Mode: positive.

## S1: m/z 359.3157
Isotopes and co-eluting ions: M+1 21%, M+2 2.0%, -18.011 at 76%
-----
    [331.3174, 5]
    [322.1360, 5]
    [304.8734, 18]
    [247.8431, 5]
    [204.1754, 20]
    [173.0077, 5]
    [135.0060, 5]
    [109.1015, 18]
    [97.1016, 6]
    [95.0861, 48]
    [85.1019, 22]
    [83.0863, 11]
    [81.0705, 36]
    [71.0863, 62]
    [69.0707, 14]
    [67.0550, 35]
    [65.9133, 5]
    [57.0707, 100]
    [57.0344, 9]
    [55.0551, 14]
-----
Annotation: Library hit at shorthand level: MG 18:0 | C21H42O4 | [M+H]+. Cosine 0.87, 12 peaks. RT = 15.5 min CE 55.
Peak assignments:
109.1015 C8H13+
97.1016 C7H13+
95.0861 C7H11+
85.1019 C6H13+
83.0863 C6H11+
81.0705 C6H9+
71.0863 C5H11+
69.0707 C5H9+
67.0550 C5H7+
57.0707 C4H9+
57.0344 C3H5O+
55.0551 C4H7+

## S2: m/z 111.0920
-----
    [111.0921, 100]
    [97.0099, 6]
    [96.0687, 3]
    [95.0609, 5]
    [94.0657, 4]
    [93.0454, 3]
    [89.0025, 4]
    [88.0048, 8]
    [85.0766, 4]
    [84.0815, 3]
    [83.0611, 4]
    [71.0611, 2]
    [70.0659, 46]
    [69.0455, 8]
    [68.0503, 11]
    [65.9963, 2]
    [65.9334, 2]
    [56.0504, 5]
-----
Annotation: Ion formula C6H11N2+; adduct and structure open. RT = 15.9 min CE 55.
Peak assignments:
111.0921 C6H11N2+ (precursor)
95.0609 C5H7N2+ (loss of CH4)
94.0657 C6H8N+ (loss of NH3)
85.0766 C4H9N2+ (loss of C2H2)
84.0815 C5H10N+ (loss of HCN)
83.0611 C4H7N2+ (loss of C2H4)
71.0611 C3H7N2+ (loss of C3H4)
70.0659 C4H8N+ (loss of C2H3N)
69.0455 C3H5N2+ (loss of C3H6)
68.0503 C4H6N+ (loss of C2H5N)
56.0504 C3H6N+ (loss of C3H5N)

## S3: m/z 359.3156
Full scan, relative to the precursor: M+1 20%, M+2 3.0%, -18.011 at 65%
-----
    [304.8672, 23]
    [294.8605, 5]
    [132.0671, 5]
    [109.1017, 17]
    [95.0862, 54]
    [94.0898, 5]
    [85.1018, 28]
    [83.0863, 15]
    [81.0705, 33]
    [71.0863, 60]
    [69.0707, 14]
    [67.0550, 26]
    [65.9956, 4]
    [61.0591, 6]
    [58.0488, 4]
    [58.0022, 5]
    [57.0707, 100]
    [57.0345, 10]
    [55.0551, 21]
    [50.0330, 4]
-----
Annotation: [M+H]+ of MG 18:0, C21H42O4; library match, given at the level the spectrum supports. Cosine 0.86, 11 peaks. RT = 16.0 min CE 55.
Peak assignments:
109.1017 C8H13+
95.0862 C7H11+
85.1018 C6H13+
83.0863 C6H11+
81.0705 C6H9+
71.0863 C5H11+
69.0707 C5H9+
67.0550 C5H7+
57.0707 C4H9+
57.0345 C3H5O+
55.0551 C4H7+

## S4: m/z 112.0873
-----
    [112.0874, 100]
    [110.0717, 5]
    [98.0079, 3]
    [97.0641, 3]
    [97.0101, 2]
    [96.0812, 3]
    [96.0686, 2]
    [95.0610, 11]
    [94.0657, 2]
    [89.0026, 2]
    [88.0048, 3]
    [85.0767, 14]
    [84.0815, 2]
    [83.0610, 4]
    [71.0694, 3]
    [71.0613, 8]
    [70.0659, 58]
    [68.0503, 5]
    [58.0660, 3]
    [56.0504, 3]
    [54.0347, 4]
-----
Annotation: Ion formula C5H10N3+; adduct and structure open. RT = 16.4 min CE 55.
Peak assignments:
112.0874 C5H10N3+ (precursor)
95.0610 C5H7N2+ (loss of NH3)
85.0767 C4H9N2+ (loss of HCN)
83.0610 C4H7N2+ (loss of CH3N)
71.0613 C3H7N2+ (loss of C2H3N)
70.0659 C4H8N+ (loss of CH2N2)
68.0503 C4H6N+ (loss of CH4N2)
58.0660 C3H8N+ (loss of C2H2N2)
56.0504 C3H6N+ (loss of C2H4N2)
54.0347 C3H4N+ (loss of C2H6N2)

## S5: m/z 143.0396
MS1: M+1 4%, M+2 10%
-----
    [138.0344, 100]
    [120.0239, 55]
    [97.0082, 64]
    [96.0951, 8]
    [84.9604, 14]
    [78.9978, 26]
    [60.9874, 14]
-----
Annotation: No confident match or formula. RT = 17.0 min CE 55.

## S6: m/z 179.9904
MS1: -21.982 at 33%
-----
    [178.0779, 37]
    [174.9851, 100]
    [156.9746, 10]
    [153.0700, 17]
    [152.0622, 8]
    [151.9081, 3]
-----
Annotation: No annotation. RT = 17.5 min CE 55.

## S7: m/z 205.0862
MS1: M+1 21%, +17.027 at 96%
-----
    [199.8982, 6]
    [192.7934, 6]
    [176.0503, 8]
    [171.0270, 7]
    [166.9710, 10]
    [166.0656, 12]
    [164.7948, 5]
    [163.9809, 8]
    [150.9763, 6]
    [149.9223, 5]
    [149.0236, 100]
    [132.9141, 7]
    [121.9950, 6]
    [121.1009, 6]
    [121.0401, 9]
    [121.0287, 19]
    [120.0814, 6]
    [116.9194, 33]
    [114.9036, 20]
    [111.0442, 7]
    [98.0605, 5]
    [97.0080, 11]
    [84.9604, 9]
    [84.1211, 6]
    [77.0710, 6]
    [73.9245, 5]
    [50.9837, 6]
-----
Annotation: Ion formula C12H13O3+; adduct and structure open. RT = 18.1 min CE 55.
Peak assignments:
149.0236 C8H5O3+ (loss of C4H8)
121.1009 C9H13+ (loss of C3O3)
121.0287 C7H5O2+ (loss of C5H8O)
111.0442 C6H7O2+ (loss of C6H6O)

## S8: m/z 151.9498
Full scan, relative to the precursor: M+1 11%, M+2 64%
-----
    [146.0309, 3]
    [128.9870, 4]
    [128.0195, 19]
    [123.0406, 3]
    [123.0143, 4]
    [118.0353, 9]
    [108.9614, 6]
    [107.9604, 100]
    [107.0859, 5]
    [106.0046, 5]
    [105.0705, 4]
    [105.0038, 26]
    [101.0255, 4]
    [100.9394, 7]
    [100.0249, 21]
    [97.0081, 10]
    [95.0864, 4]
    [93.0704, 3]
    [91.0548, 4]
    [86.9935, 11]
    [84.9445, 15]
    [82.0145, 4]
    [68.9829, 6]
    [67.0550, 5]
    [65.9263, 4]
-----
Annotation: Not annotated. RT = 18.7 min CE 55.

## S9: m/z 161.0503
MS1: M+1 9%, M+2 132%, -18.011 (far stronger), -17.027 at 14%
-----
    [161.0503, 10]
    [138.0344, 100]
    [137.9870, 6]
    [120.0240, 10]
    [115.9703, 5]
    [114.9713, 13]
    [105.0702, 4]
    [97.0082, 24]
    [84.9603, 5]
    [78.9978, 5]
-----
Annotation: Not annotated. RT = 19.7 min CE 55.

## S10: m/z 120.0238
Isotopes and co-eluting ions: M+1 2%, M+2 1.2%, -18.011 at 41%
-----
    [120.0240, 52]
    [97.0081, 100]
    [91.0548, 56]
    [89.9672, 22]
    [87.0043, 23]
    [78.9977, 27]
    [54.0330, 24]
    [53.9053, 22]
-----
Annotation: Unassigned. RT = 19.8 min CE 55.

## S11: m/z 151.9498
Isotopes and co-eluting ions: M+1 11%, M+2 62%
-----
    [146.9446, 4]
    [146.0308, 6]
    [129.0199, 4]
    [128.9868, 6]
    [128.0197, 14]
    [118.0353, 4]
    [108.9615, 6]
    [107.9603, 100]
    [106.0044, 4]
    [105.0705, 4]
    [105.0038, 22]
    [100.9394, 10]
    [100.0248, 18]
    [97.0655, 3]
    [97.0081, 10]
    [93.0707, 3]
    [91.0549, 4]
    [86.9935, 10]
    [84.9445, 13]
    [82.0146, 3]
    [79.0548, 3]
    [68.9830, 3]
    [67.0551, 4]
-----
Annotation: Unassigned. RT = 19.9 min CE 55.

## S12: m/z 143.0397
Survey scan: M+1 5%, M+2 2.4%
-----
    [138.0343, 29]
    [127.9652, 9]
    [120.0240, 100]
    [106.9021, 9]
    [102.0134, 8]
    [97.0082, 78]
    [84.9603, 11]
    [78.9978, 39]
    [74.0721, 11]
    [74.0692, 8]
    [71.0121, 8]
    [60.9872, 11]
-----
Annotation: Unassigned. RT = 20.0 min CE 55.

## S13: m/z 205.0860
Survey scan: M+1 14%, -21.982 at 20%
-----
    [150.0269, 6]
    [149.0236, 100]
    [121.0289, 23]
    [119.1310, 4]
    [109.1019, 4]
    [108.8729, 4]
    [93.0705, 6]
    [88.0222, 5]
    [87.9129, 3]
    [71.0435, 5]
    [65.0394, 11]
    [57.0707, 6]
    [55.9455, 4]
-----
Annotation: Ion formula C12H13O3+; adduct and structure open. Class: Benzene and substituted derivatives. RT = 20.0 min CE 55.
Peak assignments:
149.0236 C8H5O3+ (loss of C4H8)
121.0289 C7H5O2+ (loss of C5H8O)
93.0705 C7H9+
65.0394 C5H5+
57.0707 C4H9+

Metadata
Organism or sample type: Bacteroides fragilis
Instrument: Thermo Q-Exactive HF
Study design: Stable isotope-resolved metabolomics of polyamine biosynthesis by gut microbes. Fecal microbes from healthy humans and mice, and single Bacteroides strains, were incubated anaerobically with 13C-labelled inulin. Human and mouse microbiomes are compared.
Time: 24 h
Strain: ATCC 25285
Material: microbial cells
Treatment: 13C-labelled inulin tracer
Method: Fmoc-derivatization-LC-HRMS
Study: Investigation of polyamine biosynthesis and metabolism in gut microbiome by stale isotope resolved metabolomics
